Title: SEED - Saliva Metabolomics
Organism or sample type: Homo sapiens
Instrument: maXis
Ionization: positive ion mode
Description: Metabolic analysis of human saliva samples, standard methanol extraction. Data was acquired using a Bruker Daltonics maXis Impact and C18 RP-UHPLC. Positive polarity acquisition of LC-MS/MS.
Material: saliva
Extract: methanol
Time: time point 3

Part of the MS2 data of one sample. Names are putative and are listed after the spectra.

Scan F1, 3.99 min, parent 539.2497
70.0657: 0.07 = C4H8N+
110.0724: 0.03
120.0813: 0.15 = C8H10N+
186.0910: 0.03
204.1019: 0.05 = C12H14NO2+
217.1338: 0.05 = C13H17N2O+
231.1131: 0.08 = C13H15N2O2+
249.1234: 0.25 = C13H17N2O3+
250.1268: 0.05
263.1396: 1.00 = C14H19N2O3+
264.1418: 0.15
277.1181: 0.02
Scan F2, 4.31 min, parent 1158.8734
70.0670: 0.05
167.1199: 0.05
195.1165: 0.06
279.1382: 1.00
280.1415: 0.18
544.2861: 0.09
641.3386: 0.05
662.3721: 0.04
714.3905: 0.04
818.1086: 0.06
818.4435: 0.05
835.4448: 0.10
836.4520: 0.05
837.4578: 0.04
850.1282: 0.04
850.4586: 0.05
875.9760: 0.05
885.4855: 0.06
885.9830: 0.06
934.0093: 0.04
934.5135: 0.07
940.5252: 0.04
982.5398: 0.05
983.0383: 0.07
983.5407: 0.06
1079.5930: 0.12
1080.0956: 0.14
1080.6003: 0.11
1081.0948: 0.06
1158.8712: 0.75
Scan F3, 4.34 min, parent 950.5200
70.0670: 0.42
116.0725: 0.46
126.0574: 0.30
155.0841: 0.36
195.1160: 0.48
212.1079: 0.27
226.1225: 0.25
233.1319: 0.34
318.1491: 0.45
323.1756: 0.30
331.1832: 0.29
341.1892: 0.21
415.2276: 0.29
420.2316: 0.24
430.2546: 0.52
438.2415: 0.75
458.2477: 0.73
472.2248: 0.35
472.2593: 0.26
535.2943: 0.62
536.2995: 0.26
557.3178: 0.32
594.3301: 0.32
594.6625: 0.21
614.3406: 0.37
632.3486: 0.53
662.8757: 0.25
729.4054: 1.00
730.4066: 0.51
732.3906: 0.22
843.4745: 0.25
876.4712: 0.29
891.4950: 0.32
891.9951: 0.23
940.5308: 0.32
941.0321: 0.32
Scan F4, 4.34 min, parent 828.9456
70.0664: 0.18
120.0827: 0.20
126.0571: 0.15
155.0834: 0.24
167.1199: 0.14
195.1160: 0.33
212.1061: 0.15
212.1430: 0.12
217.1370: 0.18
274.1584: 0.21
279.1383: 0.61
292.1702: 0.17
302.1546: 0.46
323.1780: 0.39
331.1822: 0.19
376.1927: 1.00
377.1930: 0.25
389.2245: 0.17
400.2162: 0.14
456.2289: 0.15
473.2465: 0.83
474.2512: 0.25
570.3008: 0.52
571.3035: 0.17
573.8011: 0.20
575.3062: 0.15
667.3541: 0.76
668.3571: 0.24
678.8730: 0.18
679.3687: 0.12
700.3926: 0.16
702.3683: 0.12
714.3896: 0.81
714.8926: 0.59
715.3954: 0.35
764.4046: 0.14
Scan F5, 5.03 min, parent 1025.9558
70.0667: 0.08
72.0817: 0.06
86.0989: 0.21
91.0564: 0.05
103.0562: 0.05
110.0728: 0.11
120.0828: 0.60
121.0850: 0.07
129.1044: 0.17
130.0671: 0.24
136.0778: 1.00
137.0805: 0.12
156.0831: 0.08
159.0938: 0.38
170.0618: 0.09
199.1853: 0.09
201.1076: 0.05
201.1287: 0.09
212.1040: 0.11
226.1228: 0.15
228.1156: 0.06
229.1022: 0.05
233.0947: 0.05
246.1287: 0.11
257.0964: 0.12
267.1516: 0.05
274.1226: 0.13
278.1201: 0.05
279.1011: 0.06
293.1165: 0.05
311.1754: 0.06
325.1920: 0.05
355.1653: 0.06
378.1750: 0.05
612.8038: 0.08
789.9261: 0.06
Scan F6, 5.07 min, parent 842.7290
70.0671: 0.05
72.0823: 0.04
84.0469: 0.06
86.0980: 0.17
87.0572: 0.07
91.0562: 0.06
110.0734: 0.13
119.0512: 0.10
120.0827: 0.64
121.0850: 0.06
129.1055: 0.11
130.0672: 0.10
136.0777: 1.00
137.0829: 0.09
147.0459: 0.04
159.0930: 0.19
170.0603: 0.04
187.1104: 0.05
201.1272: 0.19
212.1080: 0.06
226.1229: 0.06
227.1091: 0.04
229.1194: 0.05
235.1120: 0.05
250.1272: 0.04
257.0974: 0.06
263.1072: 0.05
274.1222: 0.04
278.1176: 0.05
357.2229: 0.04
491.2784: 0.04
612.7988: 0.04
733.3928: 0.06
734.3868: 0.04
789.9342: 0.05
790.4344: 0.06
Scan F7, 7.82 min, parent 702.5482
125.0025: 0.02
184.0751: 1.00
185.0784: 0.05
266.2863: 0.03
279.2699: 0.05 = C19H35O+
337.2755: 0.12 = C21H37O3+
338.2824: 0.03
339.2928: 0.36
340.2995: 0.06 = C24H38N+
364.2647: 0.07
Scan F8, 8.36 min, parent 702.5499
83.0871: 0.02
95.0873: 0.06
109.1027: 0.05 = C8H13+
121.1029: 0.05
135.1181: 0.04 = C10H15+
139.1130: 0.02
149.1337: 0.03
155.0137: 0.02
163.1511: 0.02
184.0750: 1.00
185.0798: 0.06
247.2434: 0.04
265.2550: 0.06 = C18H33O+
266.2879: 0.06
279.2712: 0.10 = C19H35O+
280.2711: 0.04
307.3034: 0.03
311.2603: 0.04 = C19H35O3+
313.2775: 0.10
314.2844: 0.03
337.2773: 0.07
339.2930: 0.99
340.2965: 0.27
341.3048: 0.08 = C21H41O3+
364.2649: 0.20
365.2674: 0.04
392.2949: 0.04
438.2990: 0.04
462.3036: 0.02
561.5290: 0.08 = C37H69O3+ loss of C2H8NO4P
562.5302: 0.04
564.5388: 0.03
565.5582: 0.03
Scan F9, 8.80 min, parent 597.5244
70.0659: 0.13 = C4H8N+
115.0874: 1.00 = C5H11N2O+
116.0718: 0.12 = C5H10NO2+
116.0900: 0.06
123.1187: 0.05
141.0648: 0.03
159.0776: 0.12 = C6H11N2O3+
191.1820: 0.04
209.1922: 0.14 = C14H25O+
277.2644: 0.04 = C18H33N2+
278.2560: 0.03
305.2657: 0.09
323.2733: 0.48 = C24H35+
324.2597: 0.24
325.2618: 0.08
341.2821: 0.40 = C19H37N2O3+
342.2863: 0.09
359.2967: 0.11
371.3311: 0.07
372.3319: 0.04
478.3381: 0.04
579.5111: 0.05 = C35H67N2O4+ loss of H2O
597.5251: 0.35 = precursor
Scan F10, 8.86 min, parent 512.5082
212.2372: 0.03
228.2350: 0.05
256.2661: 1.00 = C16H34NO+
257.2708: 0.13
274.2752: 0.05 = C16H36NO2+
283.2658: 0.95 = C18H35O2+
284.2379: 0.03
284.2686: 0.15
311.3011: 0.04
512.5075: 0.79 = precursor
Scan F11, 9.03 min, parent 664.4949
85.1017: 0.04
95.0862: 0.04
109.1018: 0.02
123.1220: 0.03
124.1192: 0.03
184.0752: 0.05
211.2062: 0.07 = C14H27O+
239.2377: 0.09 = C16H31O+
254.2531: 0.03
264.2720: 0.06
265.2762: 0.02
282.2855: 0.06
285.2455: 0.03
311.2975: 0.13 = C20H39O2+
312.2976: 0.05
313.2712: 0.02
313.2968: 0.02
523.4749: 1.00 = C33H63O4+ loss of C2H8NO4P
524.4796: 0.40
525.4874: 0.08 = C33H65O4+ loss of C2H6NO4P
526.4957: 0.02
661.5248: 0.05
662.5538: 0.03
Scan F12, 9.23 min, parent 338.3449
69.0707: 0.53 = C5H9+
71.0863: 0.19 = C5H11+
79.0552: 0.25 = C6H7+
81.0710: 0.41 = C6H9+
83.0868: 0.87 = C6H11+
85.1025: 0.16 = C6H13+
86.0613: 0.26 = C4H8NO+
93.0708: 0.52 = C7H9+
95.0864: 0.68 = C7H11+
97.0656: 0.45 = C6H9O+
97.1025: 1.00 = C7H13+
100.0770: 0.51 = C5H10NO+
107.0866: 0.59 = C8H11+
109.1023: 0.53 = C8H13+
111.0818: 0.51 = C7H11O+
111.1177: 0.34 = C8H15+
114.0924: 0.60 = C6H12NO+
121.1022: 0.66 = C9H13+
123.1182: 0.24 = C9H15+
125.0974: 0.39 = C8H13O+
128.1079: 0.34 = C7H14NO+
135.1181: 0.92 = C10H15+
137.1337: 0.12 = C10H17+
139.1132: 0.32 = C9H15O+ loss of C13H29N
142.1246: 0.20
149.1339: 0.61 = C11H17+ loss of C11H27NO
153.1286: 0.21 = C10H17O+ loss of C12H27N
156.1404: 0.16
163.1493: 0.32 = C12H19+ loss of C10H25NO
167.1449: 0.15
170.1562: 0.12
177.1648: 0.20 = C13H21+ loss of C9H23NO
296.3342: 0.20 = C20H42N+ loss of C2H2O
303.3073: 0.35 = C22H39+ loss of H2O + NH3
321.3166: 0.31 = C22H41O+ loss of NH3
338.3447: 0.61 = precursor
Scan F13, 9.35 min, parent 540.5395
102.0921: 0.04 = C5H12NO+
107.0854: 0.03
256.2654: 0.80 = C16H34NO+
257.2695: 0.19
274.2770: 0.04 = C16H36NO2+
282.2811: 0.12 = C18H36NO+
283.2629: 0.18 = C18H35O2+
284.2979: 0.24
285.3004: 0.09
311.2971: 0.57 = C20H39O2+
312.3021: 0.19
537.2673: 0.03
538.3840: 0.04
538.5912: 0.04
540.5391: 1.00 = precursor
Scan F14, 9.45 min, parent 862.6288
252.2705: 0.09 = C17H34N+
256.2649: 0.02 = C16H34NO+
264.2704: 1.00 = C18H34N+
265.2738: 0.22
266.2784: 0.02
282.2811: 0.15 = C18H36NO+
283.2846: 0.03
490.5018: 0.05 = C33H64NO+
502.5011: 0.13 = C34H64NO+
503.5042: 0.05
504.5154: 0.03 = C34H66NO+
520.5121: 0.69 = C34H66NO2+
521.5154: 0.26
522.5175: 0.05
844.6191: 0.14 = C46H86NO12+ loss of H2O
845.6228: 0.08
846.6226: 0.02
Scan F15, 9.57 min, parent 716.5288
95.0864: 0.03
109.1024: 0.02
123.1180: 0.02
125.0004: 0.02
184.0746: 1.00
185.0783: 0.04
239.2375: 0.03
263.2413: 0.03
282.2830: 0.08
306.2804: 0.04
337.2751: 0.06 = C21H37O3+
339.2917: 0.03
575.5076: 0.61 = C37H67O4+ loss of C2H8NO4P
576.5106: 0.26
577.5221: 0.17 = C37H69O4+ loss of C2H6NO4P
578.5272: 0.04
714.6746: 0.02
Scan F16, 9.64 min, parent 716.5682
95.0859: 0.03
109.1013: 0.03
123.1183: 0.02
135.1173: 0.02
184.0748: 0.49 = C12H10NO+
185.0776: 0.04
239.2382: 0.02
252.2710: 0.20 = C17H34N+
253.2736: 0.04
264.2706: 1.00 = C18H34N+
265.2736: 0.21
266.2788: 0.02
272.2599: 0.04 = C16H34NO2+
282.2812: 0.17 = C18H36NO+
283.2847: 0.05
337.2758: 0.05
339.2907: 0.03
506.4969: 0.07 = C33H64NO2+
507.4990: 0.03
518.4958: 0.23
519.4993: 0.11
520.5100: 0.07 = C34H66NO2+ loss of C6H12O7
536.5072: 0.14 = C34H66NO3+ loss of C6H12O6
537.5081: 0.05
575.5071: 0.38
576.5113: 0.18
577.5186: 0.08
578.5244: 0.02
698.5582: 0.05 = C40H76NO8+ loss of H2O
699.5643: 0.04
Scan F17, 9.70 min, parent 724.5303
91.0562: 0.05
93.0708: 0.06 = C7H9+
95.0863: 0.05 = C7H11+
97.1019: 0.04 = C7H13+
105.0718: 0.05
107.0850: 0.06 = C8H11+
109.1009: 0.04
119.0868: 0.05 = C9H11+
121.1017: 0.04 = C9H13+
129.0569: 0.04
131.0877: 0.04
133.1012: 0.07 = C10H13+
135.1173: 0.07 = C10H15+
149.1329: 0.04
171.1179: 0.08 = C13H15+
184.0750: 0.25
185.0761: 0.06
203.1817: 0.09
266.2874: 0.08
269.2294: 0.05
279.2694: 0.13 = C19H35O+
280.2753: 0.04
330.2802: 0.06 = C22H36NO+
337.2749: 0.09 = C21H37O3+
339.2921: 0.16 = C21H39O3+
361.2761: 1.00 = C23H37O3+
362.2803: 0.25
364.2630: 0.28
365.2688: 0.07
392.2925: 0.04
438.3024: 0.04 = C21H45NO6P+
583.5129: 0.09 = C39H67O3+ loss of C2H8NO4P
603.5441: 0.04
625.5204: 0.04
627.5286: 0.05
683.5051: 0.04 = C39H72O7P+ loss of C2H3N
Scan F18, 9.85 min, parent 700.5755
95.0872: 0.07
97.1020: 0.06 = C7H13+
109.1031: 0.10
120.9673: 0.11
123.1166: 0.10 = C9H15+
137.1330: 0.06 = C10H17+
184.0744: 0.93
221.1212: 0.05
252.2736: 0.13
264.2703: 1.00 = C18H34N+
265.2747: 0.24
267.2726: 0.06
282.2776: 0.13 = C18H36NO+
285.0142: 0.06
299.2628: 0.05
308.2960: 0.10 = C20H38NO+
337.2769: 0.05
339.2928: 0.17
355.0741: 0.23
359.0368: 0.06
364.2627: 0.08 = C25H34NO+
502.5109: 0.06
520.5113: 0.05 = C34H66NO2+ loss of C6H12O6
521.5145: 0.05
563.5425: 0.44 = C37H71O3+ loss of C3H7NO5
564.5367: 0.09 = C36H70NO3+ loss of C4H8O5
579.5442: 0.06
603.5317: 0.16 = C39H71O4+ loss of CH7NO4
604.5393: 0.11
605.5522: 0.24 = C39H73O4+ loss of CH5NO4
606.5534: 0.12
641.5453: 0.06
657.4463: 0.06
682.5706: 0.05
683.5701: 0.05
697.5286: 0.06

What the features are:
F1 (539.2497): Ion formula C28H35N4O7+; adduct and structure open.
F2 (1158.8734): Unassigned.
F3 (950.5200): No annotation.
F4 (828.9456): No confident match or formula.
F5 (1025.9558): Not annotated.
F6 (842.7290): No annotation.
F7 (702.5482): Ion formula C39H77NO7P+; adduct and structure open. Class: Glycerophospholipids.
F8 (702.5499): Ion formula C39H77NO7P+; adduct and structure open. Class: Glycerophospholipids.
F9 (597.5244): C35H69N2O5+; most likely C35H68N2O5 as [M+H]+. No structure assigned. Class: Carboxylic acids and derivatives.
Ranked candidates for C35H68N2O5 [M+H]+: CCCCCCCCCCCCCCCC(=O)OC(CCCCCCCCCCC)CC(=O)NC(CCCN)C(=O)O (in silico): 19% | CCCCCCCCCCCCCCCC(=O)OC(CCCCCC)CCCCCCC(=O)NC(CCCN)C(=O)O: 4% | CCCCCCCCCCCCCCCC(=O)NCCCC(NC(=O)CC(O)CCCCCCCCCCC)C(=O)O (in silico): 3% | not listed: 74%
F10 (512.5082): Ion formula C32H66NO3+; adduct and structure open.
F11 (664.4949): phosphatidylethanolamine; PE 30:0; C35H70NO8P; [M+H]+. Only the total of carbons and double bonds is known.
F12 (338.3449): Ion formula C22H44NO+; adduct and structure open. Class: Fatty Acyls.
F13 (540.5395): Ion formula C34H70NO3+; adduct and structure open.
F14 (862.6288): [M+H]+ of Hex2Cer 18:1;O2/16:0, C46H87NO13; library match, given at the level the spectrum supports. Double-bond positions are not determined. Compound class: dihexosylceramide.
F15 (716.5288): Ion formula C39H75NO8P+; adduct and structure open. Class: Glycerophospholipids.
F16 (716.5682): [M+H]+ of C40H77NO9. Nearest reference: HexCer 34:1;O3; the fit is partial. Belongs to hexosylceramide.
F17 (724.5303): Ion formula C41H75NO7P+; adduct and structure open. Class: Glycerophospholipids.
F18 (700.5755): Lipid: HexCer 18:1;O2/16:0 (C40H77NO8, [M+H]+).
